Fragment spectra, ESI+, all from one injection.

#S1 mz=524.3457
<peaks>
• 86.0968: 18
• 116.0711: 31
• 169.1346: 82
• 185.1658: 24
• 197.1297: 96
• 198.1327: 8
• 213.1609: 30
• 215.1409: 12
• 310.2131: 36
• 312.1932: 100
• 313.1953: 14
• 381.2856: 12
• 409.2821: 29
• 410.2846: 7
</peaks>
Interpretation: Likely formula C26H45N5O6 ([M+H]+, ion C26H46N5O6+). Class: Polypeptides. Observed at 155 s.
Chance of each structure for C26H45N5O6 [M+H]+: CC(C)CC(NC(=O)C(N)C(C)C)C(=O)N1CCCC1C(=O)NC(C(=O)N1CCCC1C(=O)O)C(C)C (45%) | CCC(C)C(NC(=O)C(N)C(C)C)C(=O)N1CCCC1C(=O)NC(C(=O)N1CCCC1C(=O)O)C(C)C (in silico) (5%) | none of these (50%)
Peak assignments: 86.0968 C5H12N+ | 116.0711 C5H10NO2+ | 169.1346 C9H17N2O+ | 185.1658 C10H21N2O+ | 197.1297 C10H17N2O2+ | 213.1609 C11H21N2O2+ | 215.1409 C13H17N3+• | 310.2131 C16H28N3O3+ | 312.1932 C15H26N3O4+ | 381.2856 C20H37N4O3+ | 409.2821 C21H37N4O4+

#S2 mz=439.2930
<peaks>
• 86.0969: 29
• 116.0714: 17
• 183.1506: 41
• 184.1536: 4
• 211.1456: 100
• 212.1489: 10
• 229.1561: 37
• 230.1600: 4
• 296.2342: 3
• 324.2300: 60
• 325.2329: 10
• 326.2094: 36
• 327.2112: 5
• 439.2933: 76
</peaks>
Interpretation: Likely formula C22H38N4O5 ([M+H]+, ion C22H39N4O5+). Observed at 155 s.
Chance of each structure for C22H38N4O5 [M+H]+: CC(C)CC(N)C(=O)N1CCCC1C(=O)NC(CC(C)C)C(=O)N1CCCC1C(=O)O (in silico) (7%) | CCC(C)C(N)C(=O)N1CCCC1C(=O)NC(CC(C)C)C(=O)N1CCCC1C(=O)O (in silico) (4%) | CCC(C)C(NC(=O)C1CCCN1C(=O)C(N)CC(C)C)C(=O)N1CCCC1C(=O)O (in silico) (3%) | none of these (86%)
Peak assignments: 86.0969 C5H12N+ | 116.0714 C5H10NO2+ | 211.1456 C11H19N2O2+ | 229.1561 C11H21N2O3+ | 439.2933 precursor

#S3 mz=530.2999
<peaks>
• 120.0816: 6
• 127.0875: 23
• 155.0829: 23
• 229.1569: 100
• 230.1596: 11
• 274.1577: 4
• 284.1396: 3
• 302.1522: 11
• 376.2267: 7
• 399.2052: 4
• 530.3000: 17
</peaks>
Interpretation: Likely formula C27H39N5O6 ([M+H]+, ion C27H40N5O6+). Observed at 159 s.
Chance of each structure for C27H39N5O6 [M+H]+: CCC(C)C(NC(=O)C1CCCN1C(=O)C(Cc1ccccc1)NC(=O)C1CCCN1C(=O)CN)C(=O)O (49%) | CC(C)CC(NC(=O)C1CCCN1C(=O)C(Cc1ccccc1)NC(=O)C1CCCN1C(=O)CN)C(=O)O (21%) | none of these (30%)
Peak assignments: 120.0816 C8H10N+ | 127.0875 C6H11N2O+ | 229.1569 C14H19N3+• | 302.1522 C18H22O4+• | 376.2267 C25H30NO2+ | 530.3000 precursor

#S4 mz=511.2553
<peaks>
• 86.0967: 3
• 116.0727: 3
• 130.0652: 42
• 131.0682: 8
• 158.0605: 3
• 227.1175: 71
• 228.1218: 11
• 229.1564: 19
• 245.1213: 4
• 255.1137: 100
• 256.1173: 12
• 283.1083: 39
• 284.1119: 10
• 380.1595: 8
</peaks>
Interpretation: Likely formula C27H34N4O6 ([M+H]+, ion C27H35N4O6+). Observed at 182 s.
Peak assignments: 130.0652 C9H8N+ | 227.1175 C14H15N2O+ | 229.1564 C14H19N3+• | 255.1137 C15H15N2O2+ | 283.1083 C16H15N2O3+ | 380.1595 C21H22N3O4+

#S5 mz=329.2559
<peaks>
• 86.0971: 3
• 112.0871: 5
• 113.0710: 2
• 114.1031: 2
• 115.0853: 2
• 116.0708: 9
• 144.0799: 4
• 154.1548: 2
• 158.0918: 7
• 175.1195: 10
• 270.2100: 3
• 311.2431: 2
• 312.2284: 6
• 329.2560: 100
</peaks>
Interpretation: Likely formula C16H32N4O3 ([M+H]+, ion C16H33N4O3+). Class: Carboxylic acids and derivatives. Observed at 182 s.
Chance of each structure for C16H32N4O3 [M+H]+: C10:0 N-Acyl Arginine, CCCCCCCCCC(=O)NC(CCCNC(=N)N)C(=O)O (in silico) (19%) | none of these (81%)
Peak assignments: 86.0971 C5H12N+ | 112.0871 C5H10N3+ | 113.0710 C5H9N2O+ | 114.1031 C5H12N3+ | 116.0708 C5H10NO2+ | 144.0799 C10H10N+ | 158.0918 C6H12N3O2+ | 175.1195 C6H15N4O2+ | 311.2431 C16H31N4O2+ (loss of H2O) | 312.2284 C16H30N3O3+ (loss of NH3) | 329.2560 precursor

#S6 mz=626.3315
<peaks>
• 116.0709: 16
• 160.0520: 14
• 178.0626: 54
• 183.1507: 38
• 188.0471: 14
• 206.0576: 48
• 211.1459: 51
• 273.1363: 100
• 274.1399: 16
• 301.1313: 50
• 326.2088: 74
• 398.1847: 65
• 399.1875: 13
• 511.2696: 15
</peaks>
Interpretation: Likely formula C31H43N7O7 ([M+H]+, ion C31H44N7O7+). Observed at 188 s.
Peak assignments: 116.0709 C5H10NO2+ | 160.0520 C10H8O2+• | 178.0626 C10H10O3+• | 188.0471 C11H8O3+•

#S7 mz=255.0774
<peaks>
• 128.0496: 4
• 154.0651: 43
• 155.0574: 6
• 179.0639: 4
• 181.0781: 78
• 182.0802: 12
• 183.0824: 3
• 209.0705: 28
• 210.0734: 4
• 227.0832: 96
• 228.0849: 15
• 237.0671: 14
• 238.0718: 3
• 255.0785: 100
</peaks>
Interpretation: Likely formula C14H10N2O3 ([M+H]+, ion C14H11N2O3+). Observed at 190 s.
Chance of each structure for C14H10N2O3 [M+H]+: 9H-Pyrido(3,4-b)indole-3-carboxylic acid, 1-acetyl-, CC(=O)c1nc(C(=O)O)cc2c1[nH]c1ccccc12 (15%) | O=C(O)c1cc2c([nH]c3ccccc32)c(C=CO)n1 (in silico) (10%) | none of these (75%)
Peak assignments: 154.0651 C11H8N+ | 209.0705 C13H9N2O+ (loss of CH2O2) | 227.0832 C13H11N2O2+ (loss of CO) | 237.0671 C14H9N2O2+ (loss of H2O) | 255.0785 precursor

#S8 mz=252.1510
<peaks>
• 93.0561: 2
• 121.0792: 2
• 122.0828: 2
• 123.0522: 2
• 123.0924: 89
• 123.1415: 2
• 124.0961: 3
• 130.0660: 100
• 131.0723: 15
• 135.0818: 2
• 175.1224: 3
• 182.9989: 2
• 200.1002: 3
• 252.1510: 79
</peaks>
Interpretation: Likely formula C16H17N3 ([M+H]+, ion C16H18N3+). Class: Indoles and derivatives. Observed at 204 s.
Peak assignments: 123.0924 C7H11N2+ | 130.0660 C9H8N+ | 252.1510 precursor

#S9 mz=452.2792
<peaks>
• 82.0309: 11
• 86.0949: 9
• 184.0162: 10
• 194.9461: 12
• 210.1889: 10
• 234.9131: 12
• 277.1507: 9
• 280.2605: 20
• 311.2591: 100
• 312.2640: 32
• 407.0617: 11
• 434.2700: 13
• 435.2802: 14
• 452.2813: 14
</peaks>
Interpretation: [M+H]+ of LPE 16:1, C21H42NO7P (rule-based lipid annotation). Observed at 258 s.
Peak assignments: 184.0162 C7H7NO3P+ | 311.2591 C19H35O3+ | 452.2813 precursor

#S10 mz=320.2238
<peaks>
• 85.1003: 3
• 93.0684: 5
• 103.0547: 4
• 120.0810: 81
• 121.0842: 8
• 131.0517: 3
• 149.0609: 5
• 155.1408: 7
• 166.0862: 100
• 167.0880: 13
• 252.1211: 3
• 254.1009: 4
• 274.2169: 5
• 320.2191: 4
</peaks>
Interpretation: Phe-C10:0, C19H29NO3, [M+H]+, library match (level 2). SMILES CCCCCCCCCC(=O)NC(Cc1ccccc1)C(=O)O Stereochemistry is not determined. Observed at 278 s.
Peak assignments: 85.1003 C6H13+ | 103.0547 C8H7+ | 120.0810 C8H10N+ phenylalanine immonium | 166.0862 C9H12NO2+ (*NC(Cc1ccccc1)C(=O)O) | 274.2169 C18H28NO+ (loss of CH2O2) | 320.2191 precursor

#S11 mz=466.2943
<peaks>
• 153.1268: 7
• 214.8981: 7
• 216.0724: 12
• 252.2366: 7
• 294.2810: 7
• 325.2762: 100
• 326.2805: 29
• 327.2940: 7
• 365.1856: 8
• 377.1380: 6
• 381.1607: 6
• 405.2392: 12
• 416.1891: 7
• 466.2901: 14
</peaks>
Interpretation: Lipid: LPE 17:1 (C22H44NO7P, [M+H]+). Observed at 278 s.
Peak assignments: 153.1268 C10H17O+ | 294.2810 C19H36NO+ | 405.2392 C20H38O6P+ (loss of C2H7NO) | 466.2901 precursor

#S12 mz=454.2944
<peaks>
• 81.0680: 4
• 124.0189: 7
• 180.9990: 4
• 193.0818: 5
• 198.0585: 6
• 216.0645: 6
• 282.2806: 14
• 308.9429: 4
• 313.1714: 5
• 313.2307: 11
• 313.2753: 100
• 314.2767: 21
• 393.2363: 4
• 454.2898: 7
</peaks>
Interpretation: Level 3: LPE 16:0 | C21H44NO7P | [M+H]+. Branching and the place of the chain on the backbone are not determined. Observed at 284 s.
Peak assignments: 282.2806 C18H36NO+ | 313.2753 C19H37O3+ | 454.2898 precursor

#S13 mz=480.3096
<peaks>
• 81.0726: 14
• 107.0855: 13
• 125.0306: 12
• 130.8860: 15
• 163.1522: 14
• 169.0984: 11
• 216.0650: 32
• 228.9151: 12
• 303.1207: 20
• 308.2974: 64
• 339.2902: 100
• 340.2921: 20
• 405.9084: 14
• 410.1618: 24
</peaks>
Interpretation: LPE 18:1, C23H46NO7P, [M+H]+; lysophosphatidylethanolamine by its class-specific fragments. Double-bond position and branching are not determined. Observed at 296 s.
Peak assignments: 107.0855 C8H11+ | 169.0984 C6H18O3P+ | 339.2902 C21H39O3+

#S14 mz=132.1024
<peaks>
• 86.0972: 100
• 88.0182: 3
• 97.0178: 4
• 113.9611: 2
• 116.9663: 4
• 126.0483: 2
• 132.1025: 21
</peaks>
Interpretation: Likely formula C6H13NO2 ([M+H]+, ion C6H14NO2+). Observed at 321 s.
Chance of each structure for C6H13NO2 [M+H]+: Isoleucine, CCC(C)C(N)C(=O)O (21%) | Leucine, CC(C)CC(N)C(=O)O (5%) | none of these (74%)
Peak assignments: 86.0972 C5H12N+ (loss of CH2O2) | 132.1025 precursor

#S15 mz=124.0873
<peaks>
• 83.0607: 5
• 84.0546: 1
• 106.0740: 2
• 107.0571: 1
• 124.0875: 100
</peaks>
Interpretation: The ion is C6H10N3+. Observed at 435 s.
Peak assignments: 83.0607 C4H7N2+ (loss of C2H3N) | 124.0875 precursor

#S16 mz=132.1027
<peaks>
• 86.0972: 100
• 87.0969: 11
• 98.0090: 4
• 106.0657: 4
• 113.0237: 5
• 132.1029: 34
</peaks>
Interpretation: Likely formula C6H13NO2 ([M+H]+, ion C6H14NO2+). Class: Carboxylic acids and derivatives. Observed at 450 s.
Chance of each structure for C6H13NO2 [M+H]+: Leucine, CC(C)CC(N)C(=O)O (30%) | none of these (70%)
Peak assignments: 86.0972 C5H12N+ (loss of CH2O2) | 132.1029 precursor

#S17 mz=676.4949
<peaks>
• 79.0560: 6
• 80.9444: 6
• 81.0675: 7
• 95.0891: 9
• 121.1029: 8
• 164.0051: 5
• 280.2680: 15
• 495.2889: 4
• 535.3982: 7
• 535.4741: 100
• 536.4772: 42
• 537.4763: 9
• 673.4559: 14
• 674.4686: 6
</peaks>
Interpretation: Level 3: PE 31:1 | C36H70NO8P | [M+H]+. Sum composition; the individual chains are not resolved. Observed at 527 s.
Peak assignments: 535.4741 C34H63O4+

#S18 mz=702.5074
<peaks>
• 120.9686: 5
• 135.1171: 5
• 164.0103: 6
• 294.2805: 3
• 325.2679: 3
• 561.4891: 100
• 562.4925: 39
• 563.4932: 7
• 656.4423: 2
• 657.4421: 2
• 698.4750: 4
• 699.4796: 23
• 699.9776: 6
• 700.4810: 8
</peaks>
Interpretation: Lipid: PE 33:2 (C38H72NO8P, [M+H]+). Sum composition; the individual chains are not resolved. Observed at 550 s.
Peak assignments: 120.9686 C2H2O4P+ | 135.1171 C10H15+ | 164.0103 C4H7NO4P+ | 561.4891 C36H65O4+

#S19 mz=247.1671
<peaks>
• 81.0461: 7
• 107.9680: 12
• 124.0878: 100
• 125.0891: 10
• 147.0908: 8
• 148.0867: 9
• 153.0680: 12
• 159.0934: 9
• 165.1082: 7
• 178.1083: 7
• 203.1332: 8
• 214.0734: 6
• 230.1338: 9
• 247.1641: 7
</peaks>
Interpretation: The ion is C12H19N6+. Observed at 557 s.
Peak assignments: 124.0878 C6H10N3+ | 147.0908 C9H11N2+ | 148.0867 C8H10N3+ (loss of C4H9N3) | 178.1083 C8H12N5+ (loss of C4H7N) | 247.1641 precursor

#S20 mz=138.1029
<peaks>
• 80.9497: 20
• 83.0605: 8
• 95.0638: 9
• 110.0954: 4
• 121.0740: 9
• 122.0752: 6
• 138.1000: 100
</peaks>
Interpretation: Unassigned. Observed at 567 s.

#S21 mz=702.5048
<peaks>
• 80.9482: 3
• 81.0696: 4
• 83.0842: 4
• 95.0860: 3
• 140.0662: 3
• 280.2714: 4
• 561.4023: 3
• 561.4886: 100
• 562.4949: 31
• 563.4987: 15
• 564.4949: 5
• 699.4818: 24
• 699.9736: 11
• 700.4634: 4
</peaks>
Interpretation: [M+H]+ of PE 33:2, C38H72NO8P (rule-based lipid annotation). Observed at 583 s.
Peak assignments: 81.0696 C6H9+ | 561.4886 C36H65O4+

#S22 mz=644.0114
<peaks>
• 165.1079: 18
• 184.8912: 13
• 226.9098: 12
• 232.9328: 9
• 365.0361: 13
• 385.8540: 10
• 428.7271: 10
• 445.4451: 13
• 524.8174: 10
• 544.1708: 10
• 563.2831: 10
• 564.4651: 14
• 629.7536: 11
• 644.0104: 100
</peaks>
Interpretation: No annotation. Observed at 622 s.

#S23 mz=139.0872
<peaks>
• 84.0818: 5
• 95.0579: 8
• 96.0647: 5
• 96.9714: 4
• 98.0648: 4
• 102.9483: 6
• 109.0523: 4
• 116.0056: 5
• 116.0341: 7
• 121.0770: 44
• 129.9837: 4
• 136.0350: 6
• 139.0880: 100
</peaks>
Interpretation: Likely formula C7H10N2O ([M+H]+, ion C7H11N2O+). Observed at 658 s.
Chance of each structure for C7H10N2O [M+H]+: 3-(2-methyl-1H-imidazol-5-yl)prop-2-en-1-ol, Cc1ncc(C=CCO)[nH]1 (5%) | 7-methyl-6,7-dihydro-5H-pyrrolo[1,2-a]imidazol-6-ol, CC1c2nccn2CC1O (4%) | 3-(1H-imidazol-2-yl)but-2-en-1-ol, CC(=CCO)c1ncc[nH]1 (4%) | none of these (87%)
Peak assignments: 84.0818 C5H10N+ (loss of C2HNO) | 121.0770 C7H9N2+ (loss of H2O) | 139.0880 precursor

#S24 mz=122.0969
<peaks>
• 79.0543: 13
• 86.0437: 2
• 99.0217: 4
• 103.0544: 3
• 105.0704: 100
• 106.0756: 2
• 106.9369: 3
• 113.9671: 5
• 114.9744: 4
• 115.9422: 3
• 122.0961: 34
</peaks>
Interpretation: The ion is C8H12N+. Observed at 679 s.
Peak assignments: 79.0543 C6H7+ (loss of C2H5N) | 105.0704 C8H9+ (loss of NH3) | 122.0961 precursor

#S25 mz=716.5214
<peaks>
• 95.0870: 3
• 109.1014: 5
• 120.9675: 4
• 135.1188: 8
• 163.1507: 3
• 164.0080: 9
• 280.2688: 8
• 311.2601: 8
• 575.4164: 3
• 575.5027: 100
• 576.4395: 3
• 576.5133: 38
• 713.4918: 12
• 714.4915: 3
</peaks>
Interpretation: PE 34:2, C39H74NO8P, [M+H]+; phosphatidylethanolamine by its class-specific fragments. Only the total of carbons and double bonds is known. Observed at 689 s.
Peak assignments: 109.1014 C8H13+ | 311.2601 C19H35O3+ | 575.5027 C37H67O4+ | 576.5133 C33H71NO4P+

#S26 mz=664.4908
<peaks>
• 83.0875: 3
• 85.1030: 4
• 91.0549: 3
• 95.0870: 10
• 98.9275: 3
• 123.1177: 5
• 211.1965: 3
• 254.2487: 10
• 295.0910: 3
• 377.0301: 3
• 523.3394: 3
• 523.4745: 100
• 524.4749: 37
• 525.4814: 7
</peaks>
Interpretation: PE 30:0, C35H70NO8P, [M+H]+; phosphatidylethanolamine by its class-specific fragments. Observed at 694 s.
Peak assignments: 123.1177 C9H15+ | 254.2487 C16H32NO+ | 523.4745 C33H63O4+

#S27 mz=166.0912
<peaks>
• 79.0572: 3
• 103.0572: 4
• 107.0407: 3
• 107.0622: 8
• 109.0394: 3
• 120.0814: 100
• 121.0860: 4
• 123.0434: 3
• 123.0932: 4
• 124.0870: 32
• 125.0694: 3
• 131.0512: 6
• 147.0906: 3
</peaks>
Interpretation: No annotation. Observed at 703 s.

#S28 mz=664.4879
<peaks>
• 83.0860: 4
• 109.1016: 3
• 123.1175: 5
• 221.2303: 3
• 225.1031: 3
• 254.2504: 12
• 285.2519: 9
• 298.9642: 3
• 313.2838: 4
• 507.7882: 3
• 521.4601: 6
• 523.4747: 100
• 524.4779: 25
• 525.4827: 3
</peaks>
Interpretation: The ion is C35H71NO8P+. Observed at 726 s.
Peak assignments: 83.0860 C6H11+ | 123.1175 C9H15+ | 521.4601 C33H61O4+ | 523.4747 C33H63O4+

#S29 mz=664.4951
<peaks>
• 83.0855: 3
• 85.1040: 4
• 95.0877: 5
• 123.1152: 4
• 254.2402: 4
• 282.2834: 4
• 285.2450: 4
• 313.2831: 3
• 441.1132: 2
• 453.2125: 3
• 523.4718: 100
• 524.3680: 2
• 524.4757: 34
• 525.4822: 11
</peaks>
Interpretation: Lipid: PE 30:0 (C35H70NO8P, [M+H]+). Sum composition; the individual chains are not resolved. Observed at 727 s.
Peak assignments: 523.4718 C33H63O4+

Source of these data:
Organism or sample type: Escherichia coli
Acquired on: maXis 4G
Preparation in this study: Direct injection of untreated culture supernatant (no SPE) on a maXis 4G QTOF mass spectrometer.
Method: direct injection, maXis 4G
Material: culture supernatant
Setting: American Gut bloom isolates
Extract: untreated, no SPE
Study: AMG Bloom Attack untreated supernatant
MassIVE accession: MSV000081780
